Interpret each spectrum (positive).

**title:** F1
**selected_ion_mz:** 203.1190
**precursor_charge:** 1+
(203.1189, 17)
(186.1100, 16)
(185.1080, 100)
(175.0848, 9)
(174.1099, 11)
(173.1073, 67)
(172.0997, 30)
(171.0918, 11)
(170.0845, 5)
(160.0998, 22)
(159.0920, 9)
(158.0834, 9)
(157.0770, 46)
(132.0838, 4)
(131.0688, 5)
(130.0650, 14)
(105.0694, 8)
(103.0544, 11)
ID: Likely formula C12H14N2O ([M+H]+, ion C12H15N2O+). Likely class: Diazanaphthalenes. Elutes at 4.7 min.
Structure candidates for C12H14N2O [M+H]+, most likely first: Cc1cc2ncc(CCO)nc2cc1C (in silico) (14%); other (86%)
Peaks: 103.0544: C8H7+; 105.0694: C8H9+ (loss of C4H6N2O); 130.0650: C9H8N+ (loss of C3H7NO); 157.0770: C10H9N2+ (loss of C2H6O); 159.0920: C10H11N2+ (loss of C2H4O); 160.0998: C10H12N2+•; 171.0918: C11H11N2+ (loss of CH4O); 172.0997: C11H12N2+•; 173.1073: C11H13N2+ (loss of CH2O); 185.1080: C12H13N2+ (loss of H2O); 203.1189: C12H15N2O+ precursor

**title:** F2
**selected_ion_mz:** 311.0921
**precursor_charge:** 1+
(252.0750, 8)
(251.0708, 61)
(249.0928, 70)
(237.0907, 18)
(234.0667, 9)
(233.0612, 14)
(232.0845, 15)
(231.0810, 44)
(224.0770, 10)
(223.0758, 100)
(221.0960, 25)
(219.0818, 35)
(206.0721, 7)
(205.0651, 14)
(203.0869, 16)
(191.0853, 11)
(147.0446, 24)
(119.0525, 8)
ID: The ion is C18H15O5+. Elutes at 4.6 min.
Peaks: 147.0446: C9H7O2+; 191.0853: C15H11+; 203.0869: C16H11+; 205.0651: C15H9O+; 219.0818: C16H11O+ (loss of C2H4O4); 221.0960: C16H13O+ (loss of C2H2O4); 223.0758: C15H11O2+ (loss of C3H4O3); 231.0810: C17H11O+ (loss of CH4O4); 233.0612: C16H9O2+ (loss of C2H6O3); 237.0907: C16H13O2+ (loss of C2H2O3); 251.0708: C16H11O3+ (loss of C2H4O2)

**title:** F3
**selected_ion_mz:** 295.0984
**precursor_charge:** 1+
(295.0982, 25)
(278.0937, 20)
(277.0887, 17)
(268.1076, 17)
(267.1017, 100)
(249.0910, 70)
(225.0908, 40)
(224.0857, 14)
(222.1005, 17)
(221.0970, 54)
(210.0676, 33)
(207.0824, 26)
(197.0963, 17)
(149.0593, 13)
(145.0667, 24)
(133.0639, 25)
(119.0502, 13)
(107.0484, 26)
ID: The ion is C18H15O4+. Elutes at 4.7 min.
Peaks: 107.0484: C7H7O+; 119.0502: C8H7O+; 133.0639: C9H9O+; 149.0593: C9H9O2+; 197.0963: C14H13O+ (loss of C4H2O3); 210.0676: C14H10O2+•; 221.0970: C16H13O+ (loss of C2H2O3); 225.0908: C15H13O2+ (loss of C3H2O2); 249.0910: C17H13O2+ (loss of CH2O2); 267.1017: C17H15O3+ (loss of CO); 278.0937: C18H14O3+•; 295.0982: C18H15O4+ precursor

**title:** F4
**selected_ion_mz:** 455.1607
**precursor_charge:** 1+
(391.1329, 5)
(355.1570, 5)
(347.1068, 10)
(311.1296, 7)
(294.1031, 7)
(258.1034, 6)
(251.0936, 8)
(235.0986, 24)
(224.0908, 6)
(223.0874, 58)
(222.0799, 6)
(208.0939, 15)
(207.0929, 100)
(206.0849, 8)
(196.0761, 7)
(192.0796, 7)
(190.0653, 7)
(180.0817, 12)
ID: Likely formula C22H23ClN6O3 ([M+H]+, ion C22H24ClN6O3+). Likely class: Azoles. Elutes at 4.9 min.
Peaks: 180.0817: C13H10N+; 190.0653: C14H8N+; 196.0761: C13H10NO+; 222.0799: C11H13ClN3+; 347.1068: C20H16ClN4+

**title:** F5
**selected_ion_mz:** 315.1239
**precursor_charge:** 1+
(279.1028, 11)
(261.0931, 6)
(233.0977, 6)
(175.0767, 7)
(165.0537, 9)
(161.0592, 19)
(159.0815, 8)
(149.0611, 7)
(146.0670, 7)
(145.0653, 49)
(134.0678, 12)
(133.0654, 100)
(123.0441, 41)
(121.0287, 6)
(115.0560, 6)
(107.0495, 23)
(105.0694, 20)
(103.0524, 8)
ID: Likely formula C18H18O5 ([M+H]+, ion C18H19O5+). Elutes at 5.0 min.
Structure candidates for C18H18O5 [M+H]+, most likely first: 5-Hydroxyenterolactone, O=C1OCC(Cc2cccc(O)c2)C1Cc1cc(O)cc(O)c1 (21%); 4'-Hydroxyenterolactone, O=C1OCC(Cc2ccc(O)c(O)c2)C1Cc1cccc(O)c1 (10%); 4-Hydroxyenterolactone, O=C1OCC(Cc2cccc(O)c2)C1Cc1ccc(O)c(O)c1 (8%); 2-Hydroxyenterolactone, O=C1OCC(Cc2cccc(O)c2)C1Cc1cccc(O)c1O (4%); 6-Hydroxyenterolactone, O=C1OCC(Cc2cccc(O)c2)C1Cc1cc(O)ccc1O (4%); other (53%)
Peaks: 105.0694: C8H9+; 107.0495: C7H7O+; 121.0287: C7H5O2+; 123.0441: C7H7O2+; 133.0654: C9H9O+; 145.0653: C10H9O+; 159.0815: C11H11O+; 161.0592: C10H9O2+; 165.0537: C9H9O3+; 233.0977: C17H13O+ (loss of CH6O4); 279.1028: C18H15O3+ (loss of 2 H2O)

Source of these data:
Organism: Homo sapiens
MS platform: maXis
Study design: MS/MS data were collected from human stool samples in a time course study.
Material: stool
Method: maXis instrument, MS/MS
Study: Human Stool Study from Human Stool
Keywords: Human, Time Course, Stool
